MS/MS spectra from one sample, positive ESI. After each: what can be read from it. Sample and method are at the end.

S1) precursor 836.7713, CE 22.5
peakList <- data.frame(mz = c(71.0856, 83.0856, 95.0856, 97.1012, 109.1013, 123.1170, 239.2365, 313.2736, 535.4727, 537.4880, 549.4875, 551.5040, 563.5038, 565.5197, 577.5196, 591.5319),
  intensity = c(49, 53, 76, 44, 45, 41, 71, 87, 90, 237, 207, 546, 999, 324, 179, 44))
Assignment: [M+NH4]+ of TG 49:1, C52H98O6 (rule-based lipid annotation). Elutes at 14.5 min.
Peaks: 71.0856 C5H11+ | 83.0856 C6H11+ | 95.0856 C7H11+ | 97.1012 C7H13+ | 109.1013 C8H13+ | 123.1170 C9H15+ | 239.2365 C16H31O+ | 313.2736 C19H37O3+ | 535.4727 C34H63O4+ | 537.4880 C34H65O4+ | 549.4875 C35H65O4+ | 551.5040 C35H67O4+ | 563.5038 C36H67O4+ | 565.5197 C36H69O4+ | 577.5196 C37H69O4+ | 591.5319 C38H71O4+

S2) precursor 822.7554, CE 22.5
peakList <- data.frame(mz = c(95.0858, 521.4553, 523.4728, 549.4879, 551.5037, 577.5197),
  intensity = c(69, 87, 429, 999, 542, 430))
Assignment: Lipid: TG 48:1 (C51H96O6, [M+NH4]+). Only the total of carbons and double bonds is known. Elutes at 14.4 min.
Peaks: 95.0858 C7H11+ | 521.4553 C33H61O4+ | 523.4728 C33H63O4+ | 549.4879 C35H65O4+ | 551.5037 C35H67O4+ | 577.5197 C37H69O4+

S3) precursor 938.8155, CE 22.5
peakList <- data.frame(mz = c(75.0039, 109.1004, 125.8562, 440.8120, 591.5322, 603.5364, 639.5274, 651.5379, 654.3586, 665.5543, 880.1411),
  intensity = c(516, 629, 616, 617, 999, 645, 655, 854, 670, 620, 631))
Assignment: C60H108NO6+; most likely C60H104O6 as [M+NH4]+. No structure assigned. Elutes at 14.5 min.
Peaks: 109.1004 C8H13+ | 591.5322 C38H71O4+ | 603.5364 C39H71O4+ | 651.5379 C43H71O4+ | 665.5543 C44H73O4+

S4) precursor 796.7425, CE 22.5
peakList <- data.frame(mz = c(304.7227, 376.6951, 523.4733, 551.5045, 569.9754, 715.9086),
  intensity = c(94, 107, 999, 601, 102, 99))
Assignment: [M+NH4]+ of TG 46:0, C49H94O6 (rule-based lipid annotation). Elutes at 14.4 min.
Peaks: 523.4733 C33H63O4+ | 551.5045 C35H67O4+

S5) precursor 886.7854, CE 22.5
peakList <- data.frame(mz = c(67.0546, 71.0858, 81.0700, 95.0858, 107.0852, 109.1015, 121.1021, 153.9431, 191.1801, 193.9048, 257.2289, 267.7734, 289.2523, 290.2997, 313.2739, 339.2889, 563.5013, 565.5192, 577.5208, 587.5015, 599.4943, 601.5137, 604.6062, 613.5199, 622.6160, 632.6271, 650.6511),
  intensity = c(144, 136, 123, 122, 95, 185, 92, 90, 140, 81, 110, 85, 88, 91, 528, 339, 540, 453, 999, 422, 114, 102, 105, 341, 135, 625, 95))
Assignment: Lipid: TG 53:4 (C56H100O6, [M+NH4]+). Elutes at 14.4 min.
Peaks: 67.0546 C5H7+ | 71.0858 C5H11+ | 81.0700 C6H9+ | 95.0858 C7H11+ | 107.0852 C8H11+ | 109.1015 C8H13+ | 121.1021 C9H13+ | 191.1801 C14H23+ | 289.2523 C20H33O+ | 313.2739 C19H37O3+ | 339.2889 C21H39O3+ | 563.5013 C36H67O4+ | 565.5192 C36H69O4+ | 577.5208 C37H69O4+ | 587.5015 C38H67O4+ | 599.4943 C38H65NO4+• | 604.6062 C40H78NO2+ | 613.5199 C40H69O4+ | 622.6160 C40H80NO3+ | 632.6271 C46H80+•

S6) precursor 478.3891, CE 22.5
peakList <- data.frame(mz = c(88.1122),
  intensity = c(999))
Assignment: Ion formula C29H52NO4+; adduct and structure open. Elutes at 14.4 min.
Peaks: 88.1122 C5H14N+

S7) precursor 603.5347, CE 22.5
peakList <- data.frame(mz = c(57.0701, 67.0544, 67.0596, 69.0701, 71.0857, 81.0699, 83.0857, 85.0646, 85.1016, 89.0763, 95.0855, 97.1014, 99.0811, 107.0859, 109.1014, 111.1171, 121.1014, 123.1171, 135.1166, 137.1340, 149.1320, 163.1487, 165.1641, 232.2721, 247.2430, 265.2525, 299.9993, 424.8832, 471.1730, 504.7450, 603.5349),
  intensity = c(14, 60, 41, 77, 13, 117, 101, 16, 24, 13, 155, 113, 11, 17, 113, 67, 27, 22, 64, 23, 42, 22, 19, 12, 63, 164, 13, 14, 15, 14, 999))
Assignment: Ion formula C39H71O4+; adduct and structure open. Elutes at 14.5 min.
Peaks: 57.0701 C4H9+ | 67.0544 C5H7+ | 69.0701 C5H9+ | 71.0857 C5H11+ | 81.0699 C6H9+ | 83.0857 C6H11+ | 85.0646 C5H9O+ | 85.1016 C6H13+ | 95.0855 C7H11+ | 97.1014 C7H13+ | 99.0811 C6H11O+ | 107.0859 C8H11+ | 109.1014 C8H13+ | 111.1171 C8H15+ | 121.1014 C9H13+ | 123.1171 C9H15+ | 135.1166 C10H15+ | 149.1320 C11H17+ | 163.1487 C12H19+ | 165.1641 C12H21+ | 247.2430 C18H31+ | 265.2525 C18H33O+ | 603.5349 C39H71O4+ precursor

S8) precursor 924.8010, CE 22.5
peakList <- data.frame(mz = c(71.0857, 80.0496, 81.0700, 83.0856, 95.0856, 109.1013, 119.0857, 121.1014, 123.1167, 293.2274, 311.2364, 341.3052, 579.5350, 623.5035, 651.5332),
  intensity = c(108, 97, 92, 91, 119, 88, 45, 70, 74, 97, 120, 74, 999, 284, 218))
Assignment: triacylglycerol; TG 56:6; C59H102O6; [M+NH4]+. Only the total of carbons and double bonds is known. Elutes at 14.4 min.
Peaks: 71.0857 C5H11+ | 80.0496 C5H6N+ | 81.0700 C6H9+ | 83.0856 C6H11+ | 95.0856 C7H11+ | 109.1013 C8H13+ | 119.0857 C9H11+ | 121.1014 C9H13+ | 123.1167 C9H15+ | 293.2274 C22H29+ | 311.2364 C22H31O+ | 341.3052 C21H41O3+ | 579.5350 C37H71O4+ | 623.5035 C41H67O4+ | 651.5332 C43H71O4+

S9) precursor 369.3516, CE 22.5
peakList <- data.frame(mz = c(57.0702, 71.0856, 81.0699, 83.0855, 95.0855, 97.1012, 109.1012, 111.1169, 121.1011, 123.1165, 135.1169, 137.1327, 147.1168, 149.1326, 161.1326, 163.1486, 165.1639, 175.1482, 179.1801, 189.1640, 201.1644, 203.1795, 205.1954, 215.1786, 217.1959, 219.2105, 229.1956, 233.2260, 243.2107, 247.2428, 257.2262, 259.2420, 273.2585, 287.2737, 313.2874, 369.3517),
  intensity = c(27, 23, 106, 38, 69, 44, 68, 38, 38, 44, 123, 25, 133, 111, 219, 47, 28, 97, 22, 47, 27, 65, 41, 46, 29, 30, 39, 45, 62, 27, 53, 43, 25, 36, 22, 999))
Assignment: Ion formula C27H45+; adduct and structure open. Class: Steroids and steroid derivatives. Elutes at 14.4 min.
Peaks: 57.0702 C4H9+ | 71.0856 C5H11+ | 81.0699 C6H9+ | 83.0855 C6H11+ | 95.0855 C7H11+ | 97.1012 C7H13+ | 109.1012 C8H13+ | 111.1169 C8H15+ | 121.1011 C9H13+ | 123.1165 C9H15+ | 135.1169 C10H15+ | 137.1327 C10H17+ | 147.1168 C11H15+ | 149.1326 C11H17+ | 161.1326 C12H17+ | 163.1486 C12H19+ | 165.1639 C12H21+ | 175.1482 C13H19+ | 179.1801 C13H23+ | 189.1640 C14H21+ | 201.1644 C15H21+ | 203.1795 C15H23+ | 205.1954 C15H25+ | 215.1786 C16H23+ | 217.1959 C16H25+ | 219.2105 C16H27+ | 229.1956 C17H25+ | 233.2260 C17H29+ | 243.2107 C18H27+ | 247.2428 C18H31+ | 257.2262 C19H29+ | 259.2420 C19H31+ | 273.2585 C20H33+ | 287.2737 C21H35+ | 313.2874 C23H37+ | 369.3517 C27H45+ precursor

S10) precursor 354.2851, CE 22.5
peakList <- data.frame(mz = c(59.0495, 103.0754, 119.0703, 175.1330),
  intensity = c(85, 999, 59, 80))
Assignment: C17H40NO6+; most likely C17H36O6 as [M+NH4]+. No structure assigned. Class: Organooxygen compounds. Elutes at 14.4 min.
Peaks: 59.0495 C3H7O+ | 103.0754 C5H11O2+ | 119.0703 C5H11O3+ | 175.1330 C9H19O3+
Structure candidates for C17H36O6 [M+NH4]+, most likely first: CCCCOCCOCCOCOCCOCCOCCCC: 24% | something else: 76%

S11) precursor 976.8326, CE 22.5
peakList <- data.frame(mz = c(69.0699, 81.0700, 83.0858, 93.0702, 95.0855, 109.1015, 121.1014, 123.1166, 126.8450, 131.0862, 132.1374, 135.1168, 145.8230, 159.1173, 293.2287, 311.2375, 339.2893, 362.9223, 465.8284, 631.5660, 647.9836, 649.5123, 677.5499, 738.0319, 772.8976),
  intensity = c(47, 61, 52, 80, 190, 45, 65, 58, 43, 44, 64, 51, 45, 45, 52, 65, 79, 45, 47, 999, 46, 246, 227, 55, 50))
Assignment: C63H110NO6+; most likely C63H106O6 as [M+NH4]+. No structure assigned. Elutes at 14.4 min.
Peaks: 69.0699 C5H9+ | 81.0700 C6H9+ | 83.0858 C6H11+ | 93.0702 C7H9+ | 95.0855 C7H11+ | 109.1015 C8H13+ | 121.1014 C9H13+ | 123.1166 C9H15+ | 131.0862 C10H11+ | 135.1168 C10H15+ | 159.1173 C12H15+ | 311.2375 C22H31O+ | 339.2893 C21H39O3+ | 631.5660 C41H75O4+ | 677.5499 C45H73O4+

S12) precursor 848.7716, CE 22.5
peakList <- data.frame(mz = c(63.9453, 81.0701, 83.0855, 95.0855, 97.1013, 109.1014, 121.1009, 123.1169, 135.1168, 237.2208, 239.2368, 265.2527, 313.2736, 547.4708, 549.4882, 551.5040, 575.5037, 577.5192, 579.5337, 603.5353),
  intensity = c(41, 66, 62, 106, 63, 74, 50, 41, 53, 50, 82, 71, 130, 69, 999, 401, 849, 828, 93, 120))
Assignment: Level 3: TG 50:2 | C53H98O6 | [M+NH4]+. Only the total of carbons and double bonds is known. Elutes at 14.4 min.
Peaks: 81.0701 C6H9+ | 83.0855 C6H11+ | 95.0855 C7H11+ | 97.1013 C7H13+ | 109.1014 C8H13+ | 121.1009 C9H13+ | 123.1169 C9H15+ | 135.1168 C10H15+ | 237.2208 C16H29O+ | 239.2368 C16H31O+ | 265.2527 C18H33O+ | 313.2736 C19H37O3+ | 547.4708 C35H63O4+ | 549.4882 C35H65O4+ | 551.5040 C35H67O4+ | 575.5037 C37H67O4+ | 577.5192 C37H69O4+ | 579.5337 C37H71O4+ | 603.5353 C39H71O4+

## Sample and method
Species: Homo sapiens
MS platform: Thermo Q Exactive Orbitrap
Study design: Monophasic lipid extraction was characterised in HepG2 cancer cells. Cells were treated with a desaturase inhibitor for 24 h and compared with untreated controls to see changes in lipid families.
This injection: time: 24 h; strain: HepG2; method: Reversed phase; Acquity CSH C18 (100 x 2.1mm, 1.7um); material: HepG2 cells; treatment: untreated control
Data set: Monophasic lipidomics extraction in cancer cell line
